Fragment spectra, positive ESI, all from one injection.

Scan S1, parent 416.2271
strong (>30%): 202.107 [C9H16NO4+] 216.123 [C10H18NO4+] 416.227 [precursor] 123.117 [C9H15+] 89.060 [C4H9O2+]
medium (5-30%): 133.086 [C6H13O3+] 145.049 [C6H9O4+] 159.065 [C7H11O4+] 81.070 [C6H9+] 58.065 [C3H8N+] 115.039 [C5H7O3+] 102.091 [C5H12NO+] 84.081 [C5H10N+] 203.111
Interpretation: C20H34NO8+; most likely C20H33NO8 as [M+H]+. No structure assigned. Estimated probability 0.96. Retention 2.9 min.

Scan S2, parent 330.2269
strong (>30%): 116.107 [C6H14NO+] 330.227 [precursor]
medium (5-30%): 123.117 [C9H15+] 76.076 [C3H10NO+] 81.070 [C6H9+] 115.039 [C5H7O3+]
weak (<5%): 84.081 [C5H10N+] 142.122 [C8H16NO+ (C9H16O4 lost)] 117.110 102.091
Interpretation: C17H32NO5+; most likely C17H31NO5 as [M+H]+. No structure assigned. Class: Fatty Acyls. Estimated probability 0.97. Retention 2.9 min.
Ranked candidates for C17H31NO5 [M+H]+: 0.09 COCCN1C(C)(C)CC(OC(=O)CCCC(=O)O)CC1(C)C (in silico) | 0.06 COCCN1C(C)(C)CC(OC(=O)CCC(=O)OC)CC1(C)C (in silico) | 0.85 something else

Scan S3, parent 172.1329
strong (>30%): 109.101 [C8H13+ (CH5NO2 lost)] 148.977 67.054 [C5H7+ (C4H11NO2 lost)] 150.014
medium (5-30%): 130.966 89.071 154.122 [C9H16NO+ (H2O lost)] 155.070 81.033 [C5H5O+ (C4H13NO lost)] 122.019 72.044 125.961 172.133 [precursor] 155.106 [C9H15O2+ (NH3 lost)]
Interpretation: The ion is C9H18NO2+. Estimated probability 1.00. Retention 2.8 min.

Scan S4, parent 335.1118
strong (>30%): 241.086 [C15H13O3+ (C2H6O4 lost)] 299.091 [C17H15O5+ (2 H2O lost)] 317.101 [C17H17O6+ (H2O lost)]
medium (5-30%): 209.059 [C14H9O2+ (C3H10O5 lost)] 181.065 [C13H9O+ (C4H10O6 lost)] 213.091 [C14H13O2+ (C3H6O5 lost)] 226.062 [C14H10O3+•] 273.111 [C16H17O4+ (CH2O3 lost)] 335.110 [precursor] 242.089 300.094 258.088 121.065 [C8H9O+] 284.068
Interpretation: C17H19O7+; most likely C17H18O7 as [M+H]+. No structure assigned. Estimated probability 0.96. Retention 3.2 min.

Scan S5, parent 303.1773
strong (>30%): 165.088 [C6H9N6+ (C5H14O4 lost)] 113.060 [C6H9O2+ (C5H14N6O2 lost)] 195.099
medium (5-30%): 123.117 102.091 [C5H12NO+] 202.107 81.070 [C6H9+] 284.139 143.094
weak (<5%): 242.087 145.049 [C6H9O4+ (C5H14N6 lost)] 163.073 [C6H7N6+ (C5H16O4 lost)] 69.034 241.140
Interpretation: The ion is C11H23N6O4+. Estimated probability 0.90. Retention 3.2 min.

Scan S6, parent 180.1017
strong (>30%): 180.102 [precursor] 80.049 [C5H6N+ (C5H8O2 lost)]
medium (5-30%): 150.091 [C9H12NO+ (CH2O lost)] 101.060 [C5H9O2+ (C5H5N lost)] 121.065 [C8H9O+ (C2H5NO lost)] 55.054 [C4H7+ (C6H7NO2 lost)] 120.044 [C7H6NO+ (C3H8O lost)] 83.049 [C5H7O+ (C5H7NO lost)] 95.049 [C6H7O+ (C4H7NO lost)] 135.080 [C9H11O+ (CH3NO lost)] 56.965
weak (<5%): 121.076 94.065 [C6H8N+ (C4H6O2 lost)] 163.075 [C10H11O2+ (NH3 lost)]
Interpretation: The ion is C10H14NO2+. Estimated probability 0.99. Retention 2.7 min.

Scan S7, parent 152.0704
strong (>30%): 110.060 [C6H8NO+ (C2H2O lost)]
medium (5-30%): 125.060 [C7H9O2+ (HCN lost)] 111.044 [C6H7O2+ (C2H3N lost)] 152.070 [precursor] 93.033 [C6H5O+ (C2H5NO lost)]
weak (<5%): 97.065 [C6H9O+ (C2HNO lost)] 111.063 107.049 79.054 96.081 65.039
Interpretation: C8H10NO2+; most likely C8H9NO2 as [M+H]+. No structure assigned. Estimated probability 0.73. Retention 2.5 min.
Ranked candidates for C8H9NO2 [M+H]+: 0.32 Acetaminophen, CC(=O)Nc1ccc(O)cc1 | 0.14 2-Acetamidophenol, CC(=O)Nc1ccccc1O | 0.08 3-Acetamidophenol, CC(=O)Nc1cccc(O)c1 | 0.46 something else

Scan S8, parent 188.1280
strong (>30%): 146.117 [C7H16NO2+ (C2H2O lost)] 128.107 [C7H14NO+ (C2H4O2 lost)] 86.096 [C5H12N+ (C4H6O3 lost)]
medium (5-30%): 72.044 [C3H6NO+ (C6H12O2 lost)] 69.070 [C5H9+ (C4H9NO3 lost)] 60.045 [C2H6NO+ (C7H12O2 lost)] 165.982 188.128 [precursor] 97.101 125.096 104.107 [C5H14NO+ (C4H4O2 lost)] 81.070 57.070
weak (<5%): 123.080
Interpretation: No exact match. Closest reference: N-(5-acetamidopentyl)acetamide, CC(=O)NCCCCCNC(C)=O ([M+H]+ 187.1441), shifted by +0.9840 (+O -HN). So [M+H]+ of C9H17NO3. Treat the relationship as a lead only. Retention 2.6 min.

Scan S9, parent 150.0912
strong (>30%): 150.091 [precursor]
medium (5-30%): 106.065 [C7H8N+ (C2H4O lost)] 122.096 [C8H12N+ (CO lost)]
weak (<5%): 80.049 [C5H6N+ (C4H6O lost)] 105.070 [C8H9+ (CH3NO lost)] 132.081 [C9H10N+ (H2O lost)] 123.080 [C8H11O+ (HCN lost)] 83.049 [C5H7O+ (C4H5N lost)] 107.085 [C8H11+ (HNCO lost)] 93.070 [C7H9+ (C2H3NO lost)] 105.033 [C7H5O+ (C2H7N lost)] 79.054 [C6H7+ (C3H5NO lost)] 95.085 [C7H11+ (C2HNO lost)] 95.049 [C6H7O+ (C3H5N lost)]
Interpretation: The ion is C9H12NO+. Estimated probability 1.00. Retention 3.4 min.

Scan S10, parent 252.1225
strong (>30%): 177.054 [C10H9O3+ (C3H9NO lost)]
medium (5-30%): 235.060 145.028 252.122 [precursor] 95.049 [C6H7O+ (C7H11NO3 lost)] 211.144 151.039 [C8H7O3+ (C5H11NO lost)] 178.058
weak (<5%): 86.096 [C5H12N+ (C8H6O4 lost)] 123.117
Interpretation: The ion is C13H18NO4+. Class: Cinnamic acids and derivatives. Estimated probability 0.97. Retention 2.8 min.

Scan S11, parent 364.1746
strong (>30%): 364.175 [precursor] 304.154 [C17H22NO4+ (C2H4O2 lost)]
medium (5-30%): 332.149 [C18H22NO5+ (CH4O lost)] 288.159 [C17H22NO3+ (C2H4O3 lost)] 237.135 [C13H19NO3+•] 305.157 260.128 [C15H18NO3+ (C4H8O3 lost)] 346.163 [C19H24NO5+ (H2O lost)]
weak (<5%): 163.073 207.099 333.152 322.165 [C17H24NO5+ (C2H2O lost)] 177.088 136.062
Interpretation: The ion is C19H26NO6+. Estimated probability 0.96. Retention 2.8 min.

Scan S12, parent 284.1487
strong (>30%): 239.091 [C12H15O5+ (C2H7N lost)] 173.044 [C7H9O5+ (C7H13N lost)]
medium (5-30%): 221.081 [C12H13O4+ (C2H9NO lost)] 69.034 [C4H5O+] 83.049 [C5H7O+] 129.054 [C6H9O3+ (C8H13NO2 lost)] 135.044 [C8H7O2+ (C6H15NO3 lost)] 155.034 [C7H7O4+ (C7H15NO lost)] 57.070 [C4H9+] 169.049 [C8H9O4+ (C6H13NO lost)] 69.070 [C5H9+] 197.044 [C9H9O5+ (C5H13N lost)] 95.085 [C7H11+ (C7H11NO5 lost)] 97.101 [C7H13+ (C7H9NO5 lost)]
Interpretation: C14H22NO5+; most likely C14H18O5 as [M+NH4]+. No structure assigned. Estimated probability 0.95. Retention 2.8 min.

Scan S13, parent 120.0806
strong (>30%): 120.081 [precursor] 92.049 [C6H6N+ (C2H4 lost)]
medium (5-30%): 91.054 [C7H7+ (CH3N lost)] 103.054 [C8H7+ (NH3 lost)] 93.070 [C7H9+ (HCN lost)] 65.039 [C5H5+ (C3H5N lost)]
weak (<5%): 93.053 79.054 [C6H7+ (C2H3N lost)] 95.049
Interpretation: The ion is C8H10N+. May be an in-source fragment. Estimated probability 1.00. Retention 2.8 min.

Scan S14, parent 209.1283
strong (>30%): 209.129 [precursor] 163.123 [C10H15N2+ (CH2O2 lost)] 191.070 191.118 [C11H15N2O+ (H2O lost)]
medium (5-30%): 121.065 [C8H9O+ (C3H8N2O lost)] 163.075 [C10H11O2+ (CH6N2 lost)] 137.107 [C8H13N2+ (C3H4O2 lost)] 149.060 [C9H9O2+ (C2H8N2 lost)] 151.039 164.107 [C10H14NO+ (CH3NO lost)] 167.070 149.096 [C10H13O+ (CH4N2O lost)] 135.080 [C9H11O+ (C2H6N2O lost)] 150.091 [C9H12NO+ (C2H5NO lost)]
Interpretation: The ion is C11H17N2O2+. Estimated probability 0.98. Retention 3.2 min.

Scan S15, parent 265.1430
strong (>30%): 175.075 [C11H11O2+ (C4H10O2 lost)] 265.143 [precursor] 203.106 [C13H15O2+ (C2H6O2 lost)] 135.080 [C9H11O+ (C6H10O3 lost)] 168.078 [C9H12O3+•] 120.081 247.132 [C15H19O3+ (H2O lost)] 175.111 [C12H15O+ (C3H6O3 lost)] 187.112 [C13H15O+ (C2H6O3 lost)] 95.049 [C6H7O+ (C9H14O3 lost)] 119.085 [C9H11+ (C6H10O4 lost)] 161.096 [C11H13O+ (C4H8O3 lost)] 201.127 [C14H17O+ (CH2O2 + H2O lost)] 165.091 [C10H13O2+ (C5H8O2 lost)]
Interpretation: Precursor ion composition C15H21O4+; no structure assigned. Retention 2.5 min.

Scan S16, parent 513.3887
strong (>30%): 116.107 [C6H14NO+] 513.388 [precursor]
medium (5-30%): 123.117 [C9H15+] 198.185 [C12H24NO+]
weak (<5%): 84.081 [C5H10N+] 142.123 [C8H16NO+]
Interpretation: The ion is C28H53N2O6+. Estimated probability 0.99. Retention 2.8 min.

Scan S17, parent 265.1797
strong (>30%): 151.112 [C10H15O+ (C6H10O2 lost)] 168.078 [C9H12O3+•] 57.070 [C4H9+]
medium (5-30%): 203.106 [C13H15O2+ (C3H10O lost)] 247.095 139.039 [C7H7O3+ (C9H18 lost)] 95.085 [C7H11+ (C9H14O3 lost)] 161.096 [C11H13O+ (C5H12O2 lost)] 147.080 [C10H11O+ (C6H14O2 lost)] 147.044 119.085 [C9H11+ (C7H14O3 lost)] 81.070 [C6H9+ (C10H16O3 lost)] 95.049 [C6H7O+ (C10H18O2 lost)] 133.101 [C10H13+ (C6H12O3 lost)]
Interpretation: The ion is C16H25O3+. Estimated probability 0.98. Retention 3.4 min.

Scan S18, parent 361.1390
strong (>30%): 273.123 [C15H17N2O3+ (C3H4O3 lost)] 361.138 [precursor] 301.118 [C16H17N2O4+ (C2H4O2 lost)] 283.107 [C16H15N2O3+ (C2H6O3 lost)] 255.112 [C15H15N2O2+ (C3H6O4 lost)]
medium (5-30%): 333.144 [C17H21N2O5+ (CO lost)] 343.127 321.053 315.133 [C17H19N2O4+ (CH2O2 lost)] 109.101 [C8H13+] 227.118 [C14H15N2O+ (C4H6O5 lost)] 95.085 [C7H11+] 123.117 [C9H15+] 178.086 [C10H12NO2+ (C8H9NO4 lost)]
Interpretation: C18H21N2O6+; most likely C18H20N2O6 as [M+H]+. No structure assigned. Estimated probability 0.94. Retention 3.1 min.
Ranked candidates for C18H20N2O6 [M+H]+: 0.09 CC1=C(CCC(=O)O)C(=Cc2[nH]c(C=O)c(C)c2CCC(=O)O)NC1=O (in silico) | 0.03 Cc1c(-c2[nH]c(C=O)c(CCC(=O)O)c2C)[nH]c(C=O)c1CCC(=O)O (in silico) | 0.03 Cc1c(C=O)[nH]c(-c2[nH]c(C=O)c(C)c2CCC(=O)O)c1CCC(=O)O (in silico) | 0.85 something else

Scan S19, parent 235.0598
strong (>30%): 217.049 [C12H9O4+ (H2O lost)] 189.054 [C11H9O3+ (CH2O2 lost)] 95.049 [C6H7O+ (C6H4O4 lost)]
medium (5-30%): 217.083 235.059 [precursor] 189.090 165.054 [C9H9O3+ (C3H2O2 lost)] 175.075 218.053 104.060
weak (<5%): 191.070 [C11H11O3+ (CO2 lost)] 161.096 151.039 [C8H7O3+ (C4H4O2 lost)] 193.049
Interpretation: C12H11O5+; most likely C12H10O5 as [M+H]+. No structure assigned. Estimated probability 0.92. Retention 3.0 min.
Ranked candidates for C12H10O5 [M+H]+: 0.12 Cc1cc(=O)c2c(CC(=O)O)cc(O)cc2o1 | 0.08 Anhydrobrazilic Acid, COc1ccc2c(=O)c(CC(=O)O)coc2c1 | 0.04 6-acetyl-5,7-dihydroxy-2-methylchromen-4-one, CC(=O)c1c(O)cc2oc(C)cc(=O)c2c1O | 0.76 something else

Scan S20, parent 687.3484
strong (>30%): 293.133 355.169
medium (5-30%): 325.159 294.136 217.080 [C7H10N6NaO+]
weak (<5%): 263.122
Interpretation: C24H48N12NaO10+; most likely C12H24N6O5 as [2M+Na]+. No structure assigned. This ion alone may not settle the call. Estimated probability 0.91. Retention 3.3 min.

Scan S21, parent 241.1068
strong (>30%): 117.070 [C9H9+ (C3H8O5 lost)] 195.101 [C11H15O3+ (CH2O2 lost)] 177.127 177.091 [C11H13O2+ (CH2O2 + H2O lost)] 199.115 163.075 [C10H11O2+ (C2H6O3 lost)] 135.080 [C9H11O+ (C3H6O4 lost)]
medium (5-30%): 123.117 [C9H15+ (C3H2O5 lost)] 58.065 81.070 [C6H9+ (C6H8O5 lost)] 202.107 102.091 137.096 [C9H13O+ (C3H4O4 lost)] 119.085 [C9H11+ (C3H6O5 lost)]
Interpretation: C12H17O5+; most likely C12H16O5 as [M+H]+. No structure assigned. Estimated probability 0.93. Retention 2.7 min.
Ranked candidates for C12H16O5 [M+H]+: 0.18 2-carboxyethyl-5-furanpentanoic acid, O=C(O)CCCCc1ccc(CCC(=O)O)o1 | 0.04 3-methyl-5-carboxypropyl-2-furanpropanoic acid, Cc1cc(CCCC(=O)O)oc1CCC(=O)O | 0.78 something else

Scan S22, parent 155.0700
strong (>30%): 69.033 [C4H5O+ (C4H6O2 lost)]
medium (5-30%): 137.023 155.070 [precursor] 113.964 127.039 [C6H7O3+ (C2H4 lost)] 109.028 [C6H5O2+ (C2H6O lost)] 131.974 72.937
weak (<5%): 109.101 81.070 109.065 67.054
Interpretation: The ion is C8H11O3+. May be an in-source fragment. Estimated probability 0.99. Retention 3.3 min.

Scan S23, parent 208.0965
strong (>30%): 120.081 [C8H10N+ (C3H4O3 lost)] 166.086 [C9H12NO2+ (C2H2O lost)]
medium (5-30%): 162.091 [C10H12NO+ (CH2O2 lost)] 84.960 108.044 95.085 191.070 208.096 [precursor] 101.060 180.102 143.997 123.080 121.084
weak (<5%): 149.096
Interpretation: Level 3: C11H13NO3 | [M+H]+ | N-acetylphenylalanine or isomer | CC(=O)NC(Cc1ccccc1)C(=O)O. Class: Carboxylic acids and derivatives. Retention 2.9 min.

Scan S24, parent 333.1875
strong (>30%): 163.072 [C6H7N6+ (C6H18O5 lost)] 225.109
medium (5-30%): 195.099 165.088 [C6H9N6+ (C6H16O5 lost)] 239.125 [C9H15N6O2+ (C3H10O3 lost)] 177.088 [C7H9N6+ (C5H16O5 lost)]
weak (<5%): 207.099 271.151 301.161 164.077
Interpretation: C12H25N6O5+; most likely C12H24N6O5 as [M+H]+. No structure assigned. Estimated probability 0.98. Retention 3.3 min.
Ranked candidates for C12H24N6O5 [M+H]+: 0.47 COCN(COC)c1nc(NCO)nc(N(COC)COC)n1 | 0.30 COCNc1nc(N(CO)COC)nc(N(COC)COC)n1 | 0.23 something else

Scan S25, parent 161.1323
strong (>30%): 161.132 [precursor] 105.070 [C8H9+ (C4H8 lost)] 119.085 [C9H11+ (C3H6 lost)] 118.065
medium (5-30%): 133.065 133.101 [C10H13+ (C2H4 lost)] 81.070 [C6H9+ (C6H8 lost)] 138.034 137.987 91.054 [C7H7+ (C5H10 lost)] 138.986 120.044 67.054 [C5H7+ (C7H10 lost)] 144.044
Interpretation: The ion is C12H17+. Estimated probability 0.98. Retention 3.2 min.

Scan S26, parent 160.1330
strong (>30%): 62.060 [C2H8NO+ (C6H10O lost)]
medium (5-30%): 71.085 [C5H11+ (C3H7NO2 lost)] 99.080 [C6H11O+ (C2H7NO lost)] 143.106 [C8H15O2+ (NH3 lost)] 105.070 133.065 160.133 [precursor] 142.122 [C8H16NO+ (H2O lost)] 138.034 137.987
Interpretation: The ion is C8H18NO2+. Estimated probability 1.00. Retention 2.5 min.

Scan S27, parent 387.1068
strong (>30%): 309.075 [C18H13O5+ (C2H6O3 lost)] 341.101 [C19H17O6+ (CH2O2 lost)]
medium (5-30%): 313.106 [C18H17O5+ (C2H2O3 lost)] 326.078 [C18H14O6+•] 369.096 [C20H17O7+ (H2O lost)] 281.080 [C17H13O4+ (C3H6O4 lost)] 151.039 [C8H7O3+] 310.079 342.104 323.090 [C19H15O5+ (CH2O2 + H2O lost)] 337.070 [C19H13O6+ (CH6O2 lost)] 295.096 [C18H15O4+ (C2H4O4 lost)]
weak (<5%): 370.099 314.110
Interpretation: C20H19O8+; most likely C20H18O8 as [M+H]+. No structure assigned. Estimated probability 0.98. Retention 3.4 min.

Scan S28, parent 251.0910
strong (>30%): 251.091 [precursor] 207.065 [C11H11O4+ (C2H4O lost)] 95.049 [C6H7O+ (C7H8O4 lost)] 177.054 [C10H9O3+ (C3H6O2 lost)]
medium (5-30%): 191.070 [C11H11O3+ (C2H4O2 lost)] 113.060 [C6H9O2+ (C7H6O3 lost)] 233.080 [C13H13O4+ (H2O lost)] 59.049 [C3H7O+ (C10H8O4 lost)] 147.044 [C9H7O2+ (C4H8O3 lost)] 233.116 67.054 [C5H7+ (C8H8O5 lost)] 123.117 205.086 [C12H13O3+ (CH2O2 lost)] 165.054 [C9H9O3+ (C4H6O2 lost)]
Interpretation: The ion is C13H15O5+. Estimated probability 1.00. Retention 3.0 min.

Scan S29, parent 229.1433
strong (>30%): 109.101 [C8H13+ (C4H8O4 lost)] 229.142 [precursor] 67.054 [C5H7+ (C7H14O4 lost)] 173.117 [C9H17O3+ (C3H4O lost)]
medium (5-30%): 95.085 [C7H11+ (C5H10O4 lost)] 133.101 [C10H13+ (C2H8O4 lost)] 211.132 [C12H19O3+ (H2O lost)] 81.070 [C6H9+ (C6H12O4 lost)] 193.122 [C12H17O2+ (2 H2O lost)] 147.117 [C11H15+ (CH6O4 lost)] 69.070 [C5H9+ (C7H12O4 lost)] 119.085 [C9H11+ (C3H10O4 lost)] 57.034 [C3H5O+ (C9H16O3 lost)] 95.049 [C6H7O+ (C6H14O3 lost)]
Interpretation: C12H21O4+; most likely C12H20O4 as [M+H]+. No structure assigned. Estimated probability 0.91. Retention 3.4 min.

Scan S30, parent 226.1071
strong (>30%): 180.102 [C10H14NO2+ (CH2O2 lost)] 208.096 [C11H14NO3+ (H2O lost)] 108.044 [C6H6NO+ (C5H10O3 lost)]
medium (5-30%): 101.060 [C5H9O2+ (C6H7NO2 lost)] 150.091 [C9H12NO+ (C2H4O3 lost)] 80.049 [C5H6N+ (C6H10O4 lost)] 122.060 [C7H8NO+ (C4H8O3 lost)] 162.091 [C10H12NO+ (CH2O2 + H2O lost)] 120.081 [C8H10N+ (C3H6O4 lost)] 55.054 [C4H7+ (C7H9NO4 lost)] 165.089 148.075 [C9H10NO+ (C2H6O3 lost)] 85.065 [C5H9O+ (C6H7NO3 lost)] 181.105
Interpretation: C11H16NO4+; most likely C11H15NO4 as [M+H]+. No structure assigned. Estimated probability 1.00. Retention 2.7 min.
Ranked candidates for C11H15NO4 [M+H]+: 0.11 5-[2-formyl-5-(hydroxymethyl)pyrrol-1-yl]pentanoic acid, O=Cc1ccc(CO)n1CCCCC(=O)O (in silico) | 0.89 something else

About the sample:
Source: Alternaria
Instrument: Q Exactive
Sample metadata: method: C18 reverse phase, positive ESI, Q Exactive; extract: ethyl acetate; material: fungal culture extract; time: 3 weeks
Title: Chemical and Genetic Fungal Diversity
